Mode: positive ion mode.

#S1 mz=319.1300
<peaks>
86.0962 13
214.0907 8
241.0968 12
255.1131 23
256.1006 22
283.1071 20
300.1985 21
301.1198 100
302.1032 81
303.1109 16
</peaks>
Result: The ion is C16H19N2O5+. tR 196 s.
Chance of each structure for C16H18N2O5 [M+H]+: C=CC1=C(C)C(=O)NC1(O)C=C1NC(=O)C(CCC(=O)O)=C1C: 18%; C=CC1=C(C)C(O)(C=C2NC(=O)C(CCC(=O)O)=C2C)NC1=O: 7%; C=CC1=C(C)C(=O)NC1=CC1(O)NC(=O)C(CCC(=O)O)=C1C: 6%; C=CC1=C(C)C(=CC2(O)NC(=O)C(CCC(=O)O)=C2C)NC1=O: 4%; none of these: 65%
Peak assignments: 86.0962 = C5H12N+; 241.0968 = C14H13N2O2+; 255.1131 = C15H15N2O2+; 283.1071 = C16H15N2O3+; 301.1198 = C16H17N2O4+; 302.1032 = C16H16NO5+; 303.1109 = C16H17NO5+•

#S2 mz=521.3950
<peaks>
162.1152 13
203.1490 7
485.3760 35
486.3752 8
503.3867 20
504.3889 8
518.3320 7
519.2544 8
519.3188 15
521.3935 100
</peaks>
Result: The ion is C30H53N2O5+. Likely class: Steroids and steroid derivatives. tR 312 s.
Chance of each structure for C30H52N2O5 [M+H]+: Lys-CDCA, CC(CCC(=O)NC(CCCCN)C(=O)O)C1CCC2C3C(O)CC4CC(O)CCC4(C)C3CCC12C: 14%; Lys-DCA, CC(CCC(=O)NC(CCCCN)C(=O)O)C1CCC2C3CCC4CC(O)CCC4(C)C3CC(O)C12C: 4%; none of these: 82%
Peak assignments: 162.1152 = C10H14N2+•; 485.3760 = C30H49N2O3+; 503.3867 = C30H51N2O4+; 521.3935 = precursor

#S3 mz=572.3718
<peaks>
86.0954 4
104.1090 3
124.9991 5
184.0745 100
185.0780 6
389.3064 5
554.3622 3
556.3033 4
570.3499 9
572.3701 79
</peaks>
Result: Likely formula C30H54NO7P ([M+H]+, ion C30H55NO7P+). Likely class: Glycerophospholipids. tR 473 s.
Peak assignments: 124.9991 = C2H6O4P+; 184.0745 = C5H15NO4P+; 389.3064 = C25H41O3+; 572.3701 = precursor

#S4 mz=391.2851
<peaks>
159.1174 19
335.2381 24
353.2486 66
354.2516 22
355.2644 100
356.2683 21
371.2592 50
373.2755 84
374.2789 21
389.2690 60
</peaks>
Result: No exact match. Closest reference: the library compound, CCC(CO)OC(=O)CCC(C)C1CCC2C3C(=O)CC4CC(O)CCC4(C)C3CC(O)C12C ([M+H]+ 479.3367), shifted by -88.0524 (-C4H8O2). Formula C24H38O4, [M+H]+. The formula is firmer than the structure. tR 312 s.
Peak assignments: 159.1174 = C12H15+; 355.2644 = C24H35O2+; 373.2755 = C24H37O3+

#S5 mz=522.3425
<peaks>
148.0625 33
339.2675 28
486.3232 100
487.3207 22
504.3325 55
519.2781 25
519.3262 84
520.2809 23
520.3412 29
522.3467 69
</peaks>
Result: The ion is C29H48NO7+. Likely class: Steroids and steroid derivatives. tR 350 s.
Peak assignments: 339.2675 = C24H35O+; 486.3232 = C29H44NO5+; 504.3325 = C29H46NO6+; 522.3467 = precursor

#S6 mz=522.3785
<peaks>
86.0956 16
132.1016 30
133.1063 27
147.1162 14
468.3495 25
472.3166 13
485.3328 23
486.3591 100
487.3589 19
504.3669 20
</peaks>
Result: The ion is C30H52NO6+. tR 332 s.
Peak assignments: 86.0956 = C5H12N+; 132.1016 = C6H14NO2+; 147.1162 = C11H15+; 468.3495 = C30H46NO3+; 472.3166 = C29H44O5+•; 486.3591 = C30H48NO4+; 504.3669 = C30H50NO5+

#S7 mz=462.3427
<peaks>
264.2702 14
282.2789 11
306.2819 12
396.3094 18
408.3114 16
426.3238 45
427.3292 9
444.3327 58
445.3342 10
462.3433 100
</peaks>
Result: Likely formula C24H47NO7 ([M+H]+, ion C24H48NO7+). tR 393 s.
Chance of each structure for C24H47NO7 [M+H]+: CCCCCCCCCCCCCC=CC(O)C(CO)NC(C=O)C(O)C(O)C(O)CO (in silico): 7%; CCCCCCCC(CCCCCC=CC(O)C(N)CO)C1OC(CO)C(O)C(O)C1O: 5%; CCCCCCCCCCCCCC=CC(O)(C(N)CO)C1OC(CO)C(O)C(O)C1O: 4%; none of these: 84%
Peak assignments: 264.2702 = C18H34N+; 282.2789 = C18H36NO+; 396.3094 = C23H42NO4+; 408.3114 = C24H42NO4+; 426.3238 = C24H44NO5+; 444.3327 = C24H46NO6+; 462.3433 = precursor

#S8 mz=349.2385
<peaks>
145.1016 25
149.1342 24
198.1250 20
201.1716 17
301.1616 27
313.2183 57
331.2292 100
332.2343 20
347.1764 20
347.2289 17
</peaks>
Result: The ion is C21H33O4+. tR 273 s.
Chance of each structure for C21H32O4 [M+H]+: Alfadolone, CC12CC(=O)C3C(CCC4CC(O)CCC43C)C1CCC2C(=O)CO: 12%; CC(=O)C1(O)CCC2C3CCC4CC(O)CCC4(C)C3C(=O)CC21C: 9%; none of these: 79%
Peak assignments: 145.1016 = C11H13+; 313.2183 = C21H29O2+; 331.2292 = C21H31O3+

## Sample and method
Sample origin: Mus musculus
Instrument: maXis
Treatment: high-fat diet
Health: NASH, obesity, CD8KO
Time: 6 months
Antibiotics: none
Method: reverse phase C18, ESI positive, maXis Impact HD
Material: feces
Genotype: Cd8a knockout
Extract: ethanol-water (9:1)
Strain: C57Bl/6
Dataset: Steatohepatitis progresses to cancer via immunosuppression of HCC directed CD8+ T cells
